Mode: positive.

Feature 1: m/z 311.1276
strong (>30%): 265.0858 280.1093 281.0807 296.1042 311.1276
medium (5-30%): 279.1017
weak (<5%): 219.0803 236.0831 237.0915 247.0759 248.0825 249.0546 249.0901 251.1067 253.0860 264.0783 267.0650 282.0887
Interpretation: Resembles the [M+H-H2O]+ spectrum of 12a-HYDROXY-5-DEOXYDEHYDROMUNDUSERONE (COc1ccc2c(c1)OC1(O)COc3cc(OC)c(OC)cc3C1=C2, m/z 325.1071); the precursor differs by +H2 -O. Ion formula C19H19O4+. Treat the relationship as a lead only. RT 77 s.
Peak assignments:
  237.0915 = C16H13O2+
  251.1067 = C17H15O2+
  265.0858 = C17H13O3+
  279.1017 = C18H15O3+
  280.1093 = C18H16O3+•
  281.0807 = C17H13O4+
  296.1042 = C18H16O4+•
  311.1276 = C19H19O4+ precursor

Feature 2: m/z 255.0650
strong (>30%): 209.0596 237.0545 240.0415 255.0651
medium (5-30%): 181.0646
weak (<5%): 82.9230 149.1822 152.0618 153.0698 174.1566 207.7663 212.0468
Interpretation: C15H11O4+; most likely C15H10O4 as [M+H]+. No structure assigned. RT 88 s.
Peak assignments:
  181.0646 = C13H9O+
  209.0596 = C14H9O2+
  237.0545 = C15H9O3+
  240.0415 = C14H8O4+•
  255.0651 = C15H11O4+ precursor
Structure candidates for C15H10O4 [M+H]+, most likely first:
  1-Hydroxy-2-methoxyanthraquinone, COc1ccc2c(c1O)C(=O)c1ccccc1C2=O: 15%
  2-Hydroxy-1-methoxy anthraquinone, COc1c(O)ccc2c1C(=O)c1ccccc1C2=O: 10%
  5-hydroxy-9-methoxyanthracene-1,4-dione, COc1c2c(cc3c(O)cccc13)C(=O)C=CC2=O: 3%
  not listed: 72%

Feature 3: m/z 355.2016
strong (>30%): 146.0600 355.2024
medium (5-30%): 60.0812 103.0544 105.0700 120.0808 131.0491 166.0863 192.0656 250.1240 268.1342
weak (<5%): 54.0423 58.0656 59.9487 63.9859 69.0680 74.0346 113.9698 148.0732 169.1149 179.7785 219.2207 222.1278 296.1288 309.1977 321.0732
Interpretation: The ion is C21H27N2O3+. Class: Carboxylic acids and derivatives. RT 80 s.
Peak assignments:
  58.0656 = C3H8N+
  60.0812 = C3H10N+
  103.0544 = C8H7+
  105.0700 = C8H9+
  120.0808 = C8H10N+
  131.0491 = C9H7O+
  146.0600 = C9H8NO+
  166.0863 = C9H12NO2+
  192.0656 = C10H10NO3+
  222.1278 = C16H16N+
  268.1342 = C17H18NO2+
  296.1288 = C18H18NO3+
  355.2024 = C21H27N2O3+ precursor

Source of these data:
Mass spectrometer: Q Exactive
Preparation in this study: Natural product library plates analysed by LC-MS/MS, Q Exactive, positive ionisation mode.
Study design: A library of natural product samples arranged in multi-well plates was profiled by LC-MS/MS in positive mode on a Q Exactive for GNPS spectral library building. No treatment comparison is designed.
Material: natural product library plate
Method: Q Exactive, positive mode
Data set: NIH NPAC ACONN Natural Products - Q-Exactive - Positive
